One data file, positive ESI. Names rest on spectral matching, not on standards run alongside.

dict(spectrum="S1", selectedIonMz=136.1122, chargeState="1+", msms={136.1120: (100, "C9H14N+ precursor"), 107.0856: (64, "C8H11+ (loss of CH3N)"), 93.0698: (37, "C7H9+ (loss of C2H5N)"), 91.0543: (15, "C7H7+ (loss of C2H7N)"), 108.0886: 12, 79.0545: (11, "C6H7+ (loss of C3H7N)"), 80.0495: (10, "C5H6N+ (loss of C4H8)"), 81.0700: (9, "C6H9+ (loss of C3H5N)"), 119.0854: (9, "C9H11+ (loss of NH3)"), 95.0854: (8, "C7H11+ (loss of C2H3N)"), 105.0700: (6, "C8H9+ (loss of CH5N)"), 94.0730: 5, 67.0546: (5, "C5H7+ (loss of C4H7N)"), 109.0648: 5, 109.0759: 3, 95.0488: 2, 94.0654: 2, 55.0547: 2, 69.0704: 2, 80.0574: 2, 56.9651: 2, 57.0701: 1, 109.1012: 1, 77.8971: 1, 77.1047: 1})
Interpretation: Ion formula C9H14N+; adduct and structure open. May be an in-source fragment. tR 3.5 min.

dict(spectrum="S2", selectedIonMz=242.1750, chargeState="1+", msms={242.1750: (100, "C13H24NO3+ precursor"), 224.1646: (36, "C13H22NO2+ (loss of H2O)"), 70.0654: (14, "C4H8N+"), 109.1012: (11, "C8H13+"), 88.0757: (11, "C4H10NO+"), 98.0601: (10, "C5H8NO+"), 114.0549: (7, "C5H8NO2+"), 67.0545: (5, "C5H7+"), 206.1548: (4, "C13H20NO+ (loss of 2 H2O)"), 137.0963: (4, "C9H13O+"), 69.0701: (3, "C5H9+"), 225.1681: 3, 100.0757: (2, "C5H10NO+"), 93.0698: (2, "C7H9+"), 108.0805: (2, "C7H10N+"), 154.1222: (2, "C9H16NO+ (loss of C4H8O2)"), 59.0497: 1, 96.0807: 1, 95.0854: 1, 119.0857: 1, 91.0542: 1, 164.1435: 1, 111.1170: 1, 82.0653: 1, 81.0700: 1, 56.0499: 1, 214.1794: 1, 126.0913: 1})
Interpretation: Ion formula C13H24NO3+; adduct and structure open. tR 4.0 min.

dict(spectrum="S3", selectedIonMz=177.0757, chargeState="1+", msms={85.0286: (100, "C4H5O2+ (loss of C3H8O3)"), 109.0285: (57, "C6H5O2+ (loss of CH8O3)"), 99.0439: (40, "C5H7O2+ (loss of C2H6O3)"), 81.0336: (37, "C5H5O+ (loss of C2H8O4)"), 159.1171: 37, 149.0600: 36, 69.0338: (35, "C4H5O+"), 93.0699: 35, 91.0542: 32, 121.1012: 30, 107.0854: 24, 121.0648: 14, 75.0443: (13, "C3H7O2+"), 105.0704: 13, 97.0285: (13, "C5H5O2+ (loss of C2H8O3)"), 149.1326: 12, 131.0853: 12, 127.0390: (12, "C6H7O3+ (loss of CH6O2)"), 71.0495: (12, "C4H7O+"), 133.1016: 11, 131.0491: 10, 103.0541: 9, 88.0216: 9, 119.0493: 9, 81.0701: (9, "C6H9+ (loss of CH4O5)"), 111.0444: (9, "C6H7O2+ (loss of CH6O3)"), 135.1167: 9, 141.0545: (8, "C7H9O3+ (loss of 2 H2O)")})
Interpretation: Ion formula C7H13O5+; adduct and structure open. tR 4.5 min.
Candidates, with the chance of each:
19% 4-methoxy-6,8-dioxabicyclo[3.2.1]octane-2,3-diol, COC1C2OCC(O2)C(O)C1O as [M+H]+
4% 2-methoxy-6,8-dioxabicyclo[3.2.1]octane-3,4-diol, COC1C2COC(O2)C(O)C1O as [M+H]+
4% 3-methoxy-6,8-dioxabicyclo[3.2.1]octane-2,4-diol, COC1C(O)C2COC(O2)C1O as [M+H]+
4% 6-O-Methyl-galactopyranose, COCC1OC(O)C(O)C(O)C1O as [M+H-H2O]+
4% 5-methoxy-7-oxabicyclo[4.1.0]heptane-2,3,4-triol, COC1C(O)C(O)C(O)C2OC12 as [M+H]+
65% other

dict(spectrum="S4", selectedIonMz=300.2527, chargeState="1+", msms={300.2526: (100, "C17H34NO3+ precursor"), 282.2426: (60, "C17H32NO2+ (loss of H2O)"), 264.2316: (17, "C17H30NO+ (loss of 2 H2O)"), 81.0699: (14, "C6H9+"), 283.2458: 7, 83.0855: (6, "C6H11+"), 109.1010: (6, "C8H13+"), 121.1011: (5, "C9H13+"), 123.1175: (4, "C9H15+"), 182.1540: (4, "C11H20NO+"), 135.1164: (4, "C10H15+"), 95.0855: (4, "C7H11+"), 71.0859: (4, "C5H11+"), 158.1164: 3, 81.9343: 3, 130.9220: 3, 180.8353: 3, 62.0610: (3, "C2H8NO+")})
Interpretation: Ion C17H34NO3+, likely [M+H]+ of C17H33NO3; structure open. tR 4.4 min.

dict(spectrum="S5", selectedIonMz=233.1319, chargeState="1+", msms={156.1021: (100, "C8H14NO2+ (loss of C2H7NS)"), 57.0703: (44, "C4H9+"), 84.9599: 39, 176.9383: 32, 204.9332: 30, 149.0747: (26, "C5H13N2OS+ (loss of C5H8O)"), 158.9279: 19, 85.0652: (12, "C5H9O+"), 86.0966: (12, "C5H12N+"), 233.1340: (9, "C10H21N2O2S+ precursor"), 210.9500: 7, 132.0480: (6, "C5H10NOS+"), 114.0372: (6, "C5H8NS+"), 114.0915: (5, "C6H12NO+"), 72.0447: (5, "C3H6NO+"), 67.0317: 5, 77.1063: 4})
Interpretation: Ion C10H21N2O2S+, likely [M+H]+ of C10H20N2O2S; structure open. tR 3.8 min.
Candidates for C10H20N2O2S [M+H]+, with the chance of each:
15% CCC(C)C(=O)NCCC(=O)NCCS (in silico)
85% other

dict(spectrum="S6", selectedIonMz=602.3746, chargeState="1+", msms={215.1277: (100, "C11H19O4+"), 89.0595: (25, "C4H9O2+"), 133.0860: (21, "C6H13O3+"), 303.1790: 15, 259.1549: (8, "C13H23O5+"), 125.0961: (8, "C8H13O+"), 155.0703: (4, "C8H11O3+"), 235.0392: 4, 87.0442: 3, 265.7292: 3, 95.0497: 3, 65.9534: 3, 107.0854: 3})
Interpretation: Ion C27H56NO13+, likely [M+NH4]+ of C27H52O13; structure open. tR 4.1 min.
Candidates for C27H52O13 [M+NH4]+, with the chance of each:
15% O=C(O)CCCCCCCC(=O)OCCOCCOCCOCCOCCOCCOCCOCCOCCO (in silico)
7% O=C(CCCCCCCC(=O)OCCOCCOCCOCCOCCO)OCCOCCOCCOCCO (in silico)
78% other

dict(spectrum="S7", selectedIonMz=361.2009, chargeState="1+", msms={163.1118: (100, "C11H15O+"), 361.2012: (99, "C21H29O5+ precursor"), 121.0650: (19, "C8H9O+"), 145.1010: (8, "C11H13+"), 343.1900: 6, 105.0699: (6, "C8H9+"), 93.0697: (6, "C7H9+"), 265.1585: 6, 299.1649: 5, 81.0703: 5, 147.0808: 5, 135.1165: (5, "C10H15+"), 164.1157: 5, 131.0857: 5, 135.0806: 4, 325.1767: 4, 107.0856: (4, "C8H11+"), 257.1508: 4, 74.0603: 4, 119.0859: 3, 197.1335: 3, 64.9663: 3, 76.0912: 3})
Interpretation: C21H28O5, [M+H]+: Cortisone or an isomer (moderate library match). CC12CCC(=O)C=C1CCC1C2C(=O)CC2(C)C1CCC2(O)C(=O)CO. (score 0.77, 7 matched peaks). tR 3.9 min.

dict(spectrum="S8", selectedIonMz=212.1645, chargeState="1+", msms={166.1593: (100, "C11H20N+ (loss of CH2O2)"), 212.1646: (98, "C12H22NO2+ precursor"), 149.1327: (85, "C11H17+ (loss of CH5NO2)"), 83.0857: (56, "C6H11+"), 81.0698: (41, "C6H9+"), 93.0700: (38, "C7H9+"), 69.0702: (36, "C5H9+"), 107.0855: (35, "C8H11+"), 167.1433: (28, "C11H19O+ (loss of CH3NO)"), 95.0858: (21, "C7H11+"), 55.0547: (13, "C4H7+"), 121.1012: (13, "C9H13+ (loss of C3H9NO2)"), 79.0544: (11, "C6H7+"), 184.1702: (11, "C11H22NO+ (loss of CO)"), 57.0703: (10, "C4H9+"), 56.9653: 10, 133.1017: (10, "C10H13+ (loss of C2H9NO2)"), 111.0807: (9, "C7H11O+"), 109.1011: (9, "C8H13+"), 84.9597: 9, 71.0495: (9, "C4H7O+"), 97.0647: (9, "C6H9O+"), 159.1167: (6, "C12H15+ (loss of 2 H2O + NH3)"), 59.0495: (6, "C3H7O+"), 67.0546: (6, "C5H7+"), 57.0339: (6, "C3H5O+"), 100.0759: (6, "C5H10NO+"), 123.1166: (6, "C9H15+ (loss of C3H7NO2)")})
Interpretation: Ion formula C12H22NO2+; adduct and structure open. tR 3.9 min.

dict(spectrum="S9", selectedIonMz=558.3483, chargeState="1+", msms={215.1280: (100, "C11H19O4+"), 89.0598: (27, "C4H9O2+"), 133.0858: (11, "C6H13O3+"), 259.1541: (10, "C13H23O5+"), 303.1811: (10, "C15H27O6+"), 125.0958: (7, "C8H13O+"), 97.1010: (5, "C7H13+"), 216.1310: 4, 87.0439: 3, 469.6771: 2, 177.1122: 2, 227.0137: 2, 124.0393: 2, 73.0287: 2, 152.0655: 2, 70.0109: 2})
Interpretation: Ion C25H52NO12+, likely [M+NH4]+ of C25H48O12; structure open. tR 4.0 min.
Candidates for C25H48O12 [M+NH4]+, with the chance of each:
13% O=C(O)CCCCCCCC(=O)OCCOCCOCCOCCOCCOCCOCCOCCO (in silico)
9% O=C(CCCCCCCC(=O)OCCOCCOCCOCCO)OCCOCCOCCOCCO (in silico)
78% other

dict(spectrum="S10", selectedIonMz=287.2001, chargeState="1+", msms={287.2006: (100, "C19H27O2+ precursor"), 107.0856: (26, "C8H11+"), 269.1902: (14, "C19H25O+ (loss of H2O)"), 268.2274: 7, 241.1951: (6, "C18H25+ (loss of CH2O2)"), 109.1008: (5, "C8H13+"), 222.9006: 5, 240.9099: 4, 99.1248: 4, 81.0700: (4, "C6H9+"), 135.1167: (4, "C10H15+"), 173.0963: (4, "C12H13O+"), 169.0784: 3, 175.1119: (3, "C12H15O+"), 187.1119: (3, "C13H15O+"), 101.0344: 3, 67.0543: (3, "C5H7+"), 52.9202: 3, 50.0191: 3})
Interpretation: Ion formula C19H27O2+; adduct and structure open. tR 4.1 min.

dict(spectrum="S11", selectedIonMz=191.0704, chargeState="1+", msms={191.0696: (100, "C11H11O3+ precursor"), 107.0491: (40, "C7H7O+ (loss of C4H4O2)"), 163.1117: 29, 163.0755: (27, "C10H11O2+ (loss of CO)"), 141.0545: (27, "C7H9O3+ (loss of C4H2)"), 131.0858: 19, 103.0543: (19, "C8H7+ (loss of C3H4O3)"), 145.0650: (11, "C10H9O+ (loss of CH2O2)"), 131.0493: (11, "C9H7O+ (loss of C2H4O2)"), 173.0952: 10, 148.0519: (9, "C9H8O2+•"), 121.1015: 8, 135.0807: (8, "C9H11O+ (loss of C2O2)"), 107.0852: (7, "C8H11+ (loss of C3O3)"), 173.0595: (7, "C11H9O2+ (loss of H2O)"), 85.0286: (7, "C4H5O2+"), 167.9770: 7, 79.0543: (6, "C6H7+"), 93.0700: (6, "C7H9+ (loss of C4H2O3)"), 145.1015: 6, 109.0645: (6, "C7H9O+ (loss of C4H2O2)"), 144.1670: 6, 149.0959: 6, 135.1172: 5, 105.0699: (5, "C8H9+ (loss of C3H2O3)")})
Interpretation: Ion formula C11H11O3+; adduct and structure open. tR 3.5 min.

dict(spectrum="S12", selectedIonMz=313.0891, chargeState="1+", msms={313.0898: (100, "C12H18NaO8+ precursor"), 181.0477: (41, "C7H10NaO4+"), 159.0656: (37, "C7H11O4+"), 155.0319: (37, "C5H8NaO4+"), 151.0754: (33, "C9H11O2+"), 137.0599: (14, "C8H9O2+"), 189.0921: 13, 99.0443: (8, "C5H7O2+"), 129.0697: (6, "C10H9+"), 130.0019: 6, 229.1010: 6, 104.0499: 6, 83.0412: 5, 51.9405: 5})
Interpretation: Ion C12H18NaO8+, likely [M+Na]+ of C12H18O8; structure open. tR 3.5 min.
Candidates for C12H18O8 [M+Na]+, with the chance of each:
19% COC(=O)CCC(=O)OCCOC(=O)CCC(=O)OC
18% 2-(2-acetyloxypropanoyloxy)ethyl 2-acetyloxypropanoate, CC(=O)OC(C)C(=O)OCCOC(=O)C(C)OC(C)=O
11% 2,3-diacetyloxypropyl 2-acetyloxypropanoate, CC(=O)OCC(COC(=O)C(C)OC(C)=O)OC(C)=O
7% 5-[2-(4-carboxybutanoyloxy)ethoxy]-5-oxopentanoic acid, O=C(O)CCCC(=O)OCCOC(=O)CCCC(=O)O
4% 2-(3-acetyloxypropanoyloxy)ethyl 3-acetyloxypropanoate, CC(=O)OCCC(=O)OCCOC(=O)CCOC(C)=O
41% other

dict(spectrum="S13", selectedIonMz=248.1279, chargeState="1+", msms={248.1277: (100, "C14H18NO3+ precursor"), 202.1224: (93, "C13H16NO+ (loss of CH2O2)"), 160.1121: (92, "C11H14N+ (loss of C3H4O3)"), 206.1174: (60, "C12H16NO2+ (loss of C2H2O)"), 120.0810: (19, "C8H10N+"), 144.0811: (17, "C10H10N+"), 184.1127: (17, "C13H14N+ (loss of CH2O2 + H2O)"), 100.0757: (8, "C5H10NO+"), 103.0543: (8, "C8H7+"), 85.0651: (7, "C5H9O+"), 149.0594: (7, "C9H9O2+ (loss of C5H9NO)"), 84.9604: 6, 131.0491: (6, "C9H7O+"), 110.0599: (5, "C6H8NO+"), 143.1333: 5, 81.0703: (5, "C6H9+"), 156.0896: 4, 55.0511: 4})
Interpretation: Ion C14H18NO3+, likely [M+H]+ of C14H17NO3; structure open. tR 4.0 min.
Candidates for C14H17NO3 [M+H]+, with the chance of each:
44% 2-(4-oxopent-2-en-2-ylamino)-3-phenylpropanoic acid, CC(=O)C=C(C)NC(Cc1ccccc1)C(=O)O
56% other

dict(spectrum="S14", selectedIonMz=133.1012, chargeState="1+", msms={133.1012: (100, "C10H13+ precursor"), 105.0700: (97, "C8H9+ (loss of C2H4)"), 91.0543: (46, "C7H7+ (loss of C3H6)"), 92.9004: 5, 131.0859: 4, 106.0733: 3, 79.0544: 3, 72.9375: 3, 55.0547: 3, 67.0548: 3, 86.0968: 3, 65.0390: 2, 82.0876: 2})
Interpretation: Ion formula C10H13+; adduct and structure open. tR 3.6 min.

dict(spectrum="S15", selectedIonMz=209.1173, chargeState="1+", msms={209.1175: (100, "C12H17O3+ precursor"), 191.1067: (80, "C12H15O2+ (loss of H2O)"), 111.0440: (61, "C6H7O2+ (loss of C6H10O)"), 149.0595: (49, "C9H9O2+ (loss of C3H8O)"), 121.0649: (42, "C8H9O+ (loss of C4H8O2)"), 149.0966: (32, "C10H13O+ (loss of C2H4O2)"), 163.1126: (29, "C11H15O+ (loss of CH2O2)"), 125.0598: (28, "C7H9O2+ (loss of C5H8O)"), 177.0552: 28, 81.0703: (25, "C6H9+"), 93.0702: (15, "C7H9+"), 121.1015: (13, "C9H13+ (loss of C3H4O3)"), 55.0185: (13, "C3H3O+"), 67.0547: (12, "C5H7+"), 145.1016: (12, "C11H13+ (loss of CH2O2 + H2O)"), 186.9657: 11, 95.0857: (11, "C7H11+"), 119.0863: (10, "C9H11+ (loss of C3H6O3)"), 91.0545: (10, "C7H7+"), 173.0972: 10, 153.1277: (10, "C10H17O+ (loss of C2O2)"), 131.0858: (10, "C10H11+ (loss of C2H6O3)"), 83.0496: (9, "C5H7O+"), 106.0417: (9, "C7H6O+•"), 111.0806: (9, "C7H11O+ (loss of C5H6O2)"), 93.0339: (9, "C6H5O+"), 181.1226: (9, "C11H17O2+ (loss of CO)"), 135.1174: (9, "C10H15+ (loss of C2H2O3)")})
Interpretation: Ion formula C12H17O3+; adduct and structure open. tR 3.5 min.

dict(spectrum="S16", selectedIonMz=195.1492, chargeState="1+", msms={136.1121: (100, "C9H14N+ (loss of C2H5NO)"), 153.1387: (51, "C9H17N2+ (loss of C2H2O)"), 195.1492: (47, "C11H19N2O+ precursor"), 86.0965: (19, "C5H12N+"), 80.0496: (9, "C5H6N+"), 84.0809: (6, "C5H10N+"), 128.1070: (6, "C7H14NO+ (loss of C4H5N)"), 137.1155: 4, 135.0441: 4, 154.1425: 2, 72.0446: 2, 69.0702: 2, 58.0656: 2, 178.1222: 1, 113.9637: 1, 122.0598: 1, 68.0498: 1, 136.0475: 1})
Interpretation: Ion formula C11H19N2O+; adduct and structure open. tR 3.5 min.

dict(spectrum="S17", selectedIonMz=182.1176, chargeState="1+", msms={164.1070: (100, "C10H14NO+ (loss of H2O)"), 182.1175: (93, "C10H16NO2+ precursor"), 82.0653: (36, "C5H8N+"), 120.0805: (19, "C8H10N+ (loss of C2H6O2)"), 101.0597: (16, "C5H9O2+ (loss of C5H7N)"), 55.0547: (15, "C4H7+"), 136.1120: (14, "C9H14N+ (loss of CH2O2)"), 83.0491: (12, "C5H7O+ (loss of C5H9NO)"), 176.9804: 12, 113.9640: 9, 95.0854: 3, 140.9509: 3, 72.9373: 3, 123.0439: 3, 141.9595: 3, 165.1104: 3, 163.1115: 3, 155.9744: 3, 95.0491: 2, 93.0704: 2, 79.0544: 2, 146.0966: 2, 131.9737: 2, 59.0495: 2, 81.0700: 2, 125.0603: 2, 107.0853: 2, 169.0784: 2})
Interpretation: Ion C10H16NO2+, likely [M+H]+ of C10H15NO2; structure open. tR 3.9 min.
Candidates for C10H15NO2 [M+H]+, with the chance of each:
6% Cc1cccn1CCCCC(=O)O (in silico)
5% 5-(3-methyl-1H-pyrrol-2-yl)pentanoic acid, Cc1cc[nH]c1CCCCC(=O)O
5% 5-(3-methylpyrrol-1-yl)pentanoic acid, Cc1ccn(CCCCC(=O)O)c1
84% other

dict(spectrum="S18", selectedIonMz=181.1223, chargeState="1+", msms={181.1223: (100, "C11H17O2+ precursor"), 111.0806: (61, "C7H11O+ (loss of C4H6O)"), 163.1117: (40, "C11H15O+ (loss of H2O)"), 121.1012: (38, "C9H13+ (loss of C2H4O2)"), 83.0492: (35, "C5H7O+ (loss of C6H10O)"), 93.0700: (33, "C7H9+ (loss of C4H8O2)"), 97.0647: (31, "C6H9O+ (loss of C5H8O)"), 135.1165: (30, "C10H15+ (loss of CH2O2)"), 176.9806: 29, 107.0855: (22, "C8H11+ (loss of C3H6O2)"), 140.0685: 21, 67.0546: (20, "C5H7+"), 79.0544: (19, "C6H7+"), 145.1013: (18, "C11H13+ (loss of 2 H2O)"), 91.0543: (17, "C7H7+ (loss of C4H10O2)"), 69.0703: (16, "C5H9+"), 135.0802: (15, "C9H11O+ (loss of C2H6O)"), 119.0854: (15, "C9H11+ (loss of C2H6O2)"), 55.0184: (10, "C3H3O+"), 121.0649: (9, "C8H9O+ (loss of C3H8O)"), 81.0702: (9, "C6H9+"), 163.0755: 8, 153.1276: (8, "C10H17O+ (loss of CO)"), 95.0496: (8, "C6H7O+ (loss of C5H10O)"), 95.0857: (7, "C7H11+ (loss of C4H6O2)"), 153.0911: (7, "C9H13O2+ (loss of C2H4)"), 57.0341: (6, "C3H5O+"), 107.0491: (6, "C7H7O+ (loss of C4H10O)")})
Interpretation: Ion formula C11H17O2+; adduct and structure open. May be an in-source fragment. tR 3.5 min.

dict(spectrum="S19", selectedIonMz=164.1069, chargeState="1+", msms={164.1070: (100, "C10H14NO+ precursor"), 120.0809: (12, "C8H10N+ (loss of C2H4O)"), 113.9638: 9, 136.1120: (7, "C9H14N+ (loss of CO)"), 119.0853: (5, "C9H11+ (loss of CH3NO)"), 122.0963: (4, "C8H12N+ (loss of C2H2O)"), 141.9786: 4, 123.0800: (4, "C8H11O+ (loss of C2H3N)"), 137.0596: 3, 121.1007: (3, "C9H13+ (loss of HNCO)"), 132.0813: (3, "C9H10N+ (loss of CH4O)"), 93.0699: (3, "C7H9+ (loss of C3H5NO)"), 109.0648: (2, "C7H9O+ (loss of C3H5N)"), 140.9830: 2, 131.9739: 2, 117.0705: (2, "C9H9+ (loss of CH5NO)"), 147.1160: 2, 158.8088: 2, 149.1562: 2, 109.1026: 2, 121.0642: (2, "C8H9O+ (loss of C2H5N)"), 71.0735: 2, 91.0539: (2, "C7H7+ (loss of C3H7NO)"), 72.9372: 2})
Interpretation: Ion formula C10H14NO+; adduct and structure open. tR 3.6 min.
Candidates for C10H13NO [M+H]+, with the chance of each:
4% 2a,3,5,6,7,8-hexahydro-2H-cyclobuta[c]indol-1-one, O=C1CC2CN=C3CCCCC132
4% N-(3,5-dimethylcyclohepta-1,3,6-trien-1-yl)formamide, CC1=CC(C)C=CC(NC=O)=C1
3% N-(6-methyl-3-tricyclo[5.1.0.01,3]oct-6-enyl)formamide, CC1=C2CC23CC3(NC=O)CC1
89% other

dict(spectrum="S20", selectedIonMz=189.0900, chargeState="1+", msms={189.0906: (100, "C12H13O2+ precursor"), 107.0491: (86, "C7H7O+ (loss of C5H6O)"), 161.0959: (47, "C11H13O+ (loss of CO)"), 171.0802: (39, "C12H11O+ (loss of H2O)"), 133.0644: (23, "C9H9O+ (loss of C3H4O)"), 143.0856: (14, "C11H11+ (loss of CH2O2)"), 145.0650: (12, "C10H9O+ (loss of C2H4O)"), 91.0541: (10, "C7H7+ (loss of C5H6O2)"), 133.1015: (10, "C10H13+ (loss of C2O2)"), 95.0488: (9, "C6H7O+ (loss of C6H6O)"), 119.0856: (8, "C9H11+ (loss of C3H2O2)"), 105.0329: (8, "C7H5O+ (loss of C5H8O)"), 128.0611: 8, 67.0546: (8, "C5H7+"), 105.0697: (7, "C8H9+ (loss of C4H4O2)"), 147.9622: 7, 91.0726: 6, 118.9368: 6, 116.0950: 6, 111.0343: 5})
Interpretation: Ion formula C12H13O2+; adduct and structure open. tR 4.0 min.

dict(spectrum="S21", selectedIonMz=209.1647, chargeState="1+", msms={209.1649: (100, "C12H21N2O+ precursor"), 150.1278: (50, "C10H16N+ (loss of C2H5NO)"), 167.1543: (23, "C10H19N2+ (loss of C2H2O)"), 86.0965: (17, "C5H12N+"), 128.1070: (7, "C7H14NO+ (loss of C5H7N)"), 82.0651: (6, "C5H8N+"), 94.0650: (5, "C6H8N+"), 149.0595: 5, 151.1312: 3, 72.0447: (2, "C3H6NO+"), 186.9642: 2, 106.0410: 2, 121.0653: (2, "C8H9O+ (loss of C4H12N2)"), 177.0551: 2, 69.0701: 2, 107.0855: 2, 151.1117: 1, 84.0809: 1, 91.0544: 1, 93.0335: 1, 60.0448: 1, 168.1581: 1, 125.0597: 1, 153.0907: 1, 95.0853: 1, 135.1165: 1, 145.1010: 1, 161.1077: 1})
Interpretation: Ion C12H21N2O+, likely [M+H]+ of C12H20N2O; structure open. tR 3.9 min.

dict(spectrum="S22", selectedIonMz=109.0648, chargeState="1+", msms={109.0648: (100, "C7H9O+ precursor"), 81.0701: (22, "C6H9+ (loss of CO)"), 94.0414: (17, "C6H6O+•"), 91.0543: (13, "C7H7+ (loss of H2O)"), 107.0492: 10, 81.0337: (7, "C5H5O+ (loss of C2H4)"), 79.0544: (5, "C6H7+ (loss of CH2O)"), 65.0389: (4, "C5H5+ (loss of C2H4O)"), 87.0042: 3, 67.0546: (3, "C5H7+ (loss of C2H2O)"), 55.0183: (2, "C3H3O+ (loss of C4H6)"), 53.0391: (1, "C4H5+ (loss of C3H4O)"), 82.0734: 1, 92.0577: 1, 105.0035: 1})
Interpretation: Ion C7H9O+, likely [M+H]+ of C7H8O; structure open. tR 3.8 min.
Candidates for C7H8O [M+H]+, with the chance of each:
19% p-cresol, Cc1ccc(O)cc1
10% O-Cresol, Cc1ccccc1O
5% Cc1cccc(O)c1
4% Benzyl alcohol, OCc1ccccc1
62% other

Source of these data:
Species: Homo sapiens
Acquired on: Q Exactive
Preparation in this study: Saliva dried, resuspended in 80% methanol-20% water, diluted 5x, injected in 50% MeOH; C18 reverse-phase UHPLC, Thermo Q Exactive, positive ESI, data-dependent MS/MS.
Sample metadata: time: waking; extract: 80% methanol; material: saliva
Study: SEED - Saliva Dataset
Keywords: saliva, human, SEED
MassIVE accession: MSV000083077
